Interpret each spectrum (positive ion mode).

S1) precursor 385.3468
DOMINANT (above 33% of base peak): 367.3390 [C27H43+], 385.3488 [precursor] | INTERMEDIATE (8-33%): 109.1002 [C8H13+], 121.1016 [C9H13+], 163.1503, 173.1317 [C13H17+], 175.1487 [C13H19+], 203.1784 [C15H23+], 219.2123 [C16H27+], 254.1994, 255.2084, 351.3089, 367.2847, 368.3416
Which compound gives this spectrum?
The ion is C27H45O+. Confidence 1.00. Retention 6.2 min.

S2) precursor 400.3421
DOMINANT (above 33% of base peak): 118.0851 [C5H12NO2+], 382.3356, 383.3393 | INTERMEDIATE (8-33%): 81.0685, 83.0891, 85.0286 [C4H5O2+], 97.1032, 265.2580, 283.2639 [C18H35O2+], 291.1943, 338.8918, 339.3487, 388.1744, 391.1503
What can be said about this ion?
The ion is C23H46NO4+. Confidence 0.99. Retention 6.2 min.

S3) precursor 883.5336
DOMINANT (above 33% of base peak): 442.2701 [C25H36N3O4+] | INTERMEDIATE (8-33%): 206.1185 [C12H16NO2+], 443.2727 | MINOR (below 8%): 205.1357, 207.1235, 223.1410, 276.2071, 277.1900 [C16H25N2O2+], 294.2128, 371.1981, 425.2422, 440.2440, 441.1756, 444.2760
Best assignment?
The ion is C50H71N6O8+. Confidence 0.91. Retention 2.6 min.

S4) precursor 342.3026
DOMINANT (above 33% of base peak): 86.0965 [C5H12N+], 132.1023 [C6H14NO2+] | INTERMEDIATE (8-33%): 342.3017 [precursor] | MINOR (below 8%): 85.1005, 87.0999, 133.1066, 163.0778, 211.2042 [C14H27O+], 251.2396, 273.1820, 296.2925, 297.2963, 324.2967, 325.2957
Best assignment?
Ion C20H40NO3+, likely [M+H]+ of C20H39NO3; structure open. Class: Carboxylic acids and derivatives. Confidence 0.99. Retention 6.9 min.
Possible structures for C20H39NO3 [M+H]+ (probability): Leu-C14:0, CCCCCCCCCCCCCC(=O)NC(CC(C)C)C(=O)O (0.30); other (0.70)

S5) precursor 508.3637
DOMINANT (above 33% of base peak): 454.3333 [C29H44NO3+], 455.3380, 472.3458 [C29H46NO4+], 490.3557 [C29H48NO5+] | INTERMEDIATE (8-33%): 159.1231, 161.1291, 171.1159 [C13H15+], 229.1648, 293.2283, 319.2350, 337.2551, 357.1722, 465.2302, 489.1288
Which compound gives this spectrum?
The ion is C29H50NO6+. Confidence 0.97. Retention 4.6 min.
Possible structures for C29H49NO6 [M+H]+ (probability): CC(C)OC(=O)CNC(=O)CCC(C)C1CCC2C3C(O)CC4CC(O)CCC4(C)C3CC(O)C12C (0.05); CC(CCC(=O)NCCCCC(=O)O)C1CCC2C3C(O)C(O)C4CC(O)CCC4(C)C3CCC12C (in silico) (0.04); CCC1C(O)C2C(CC(O)C3(C)C(C(C)CCC(=O)NCCC(=O)O)CCC23)C2(C)CCC(O)CC12 (0.03); other (0.88)

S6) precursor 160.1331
DOMINANT (above 33% of base peak): 86.0963 [C5H12N+] | INTERMEDIATE (8-33%): 113.0356, 128.9473, 160.1311 | MINOR (below 8%): 113.9651, 114.1258, 114.9731, 115.1099, 131.9785, 133.9925, 138.0262
What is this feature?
The ion is C8H18NO2+. Confidence 0.98. Retention 1.9 min.

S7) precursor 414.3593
DOMINANT (above 33% of base peak): 132.1019 [C6H14NO2+], 396.3473 [C24H46NO3+] | INTERMEDIATE (8-33%): 86.0964 [C5H12N+], 397.3537 | MINOR (below 8%): 81.0580, 109.1009 [C8H13+], 121.1022, 133.1064, 208.9535, 350.3471, 357.2377, 378.3404, 397.3125, 398.3485
Best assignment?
The ion is C24H48NO4+. Confidence 1.00. Retention 6.4 min.

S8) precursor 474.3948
DOMINANT (above 33% of base peak): 357.2797 [C24H37O2+], 474.3934 [precursor] | INTERMEDIATE (8-33%): 127.1109 [C8H15O+], 163.1486 [C12H19+], 172.1213, 173.1342, 195.1384 [C12H19O2+], 203.1835, 215.1805 [C16H23+], 275.1934, 358.2791, 375.2891 [C24H39O3+], 430.3811 | MINOR (below 8%): 151.1180
Which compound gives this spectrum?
The ion is C30H52NO3+. Confidence 0.96. Retention 4.4 min.

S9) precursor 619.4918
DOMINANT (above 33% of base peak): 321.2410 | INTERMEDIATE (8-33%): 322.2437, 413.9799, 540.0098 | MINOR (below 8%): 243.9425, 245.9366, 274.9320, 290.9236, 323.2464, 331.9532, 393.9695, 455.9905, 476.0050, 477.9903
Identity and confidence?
The ion is C36H68NaO6+. Confidence 0.90. Retention 6.0 min.

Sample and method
Species: Homo sapiens
MS platform: impact
Clinical group: healthy
Method: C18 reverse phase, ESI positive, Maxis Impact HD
Material: feces
Time: day 18
Extract: ethanol-water (9:1)
Title: Malawi Legume Study
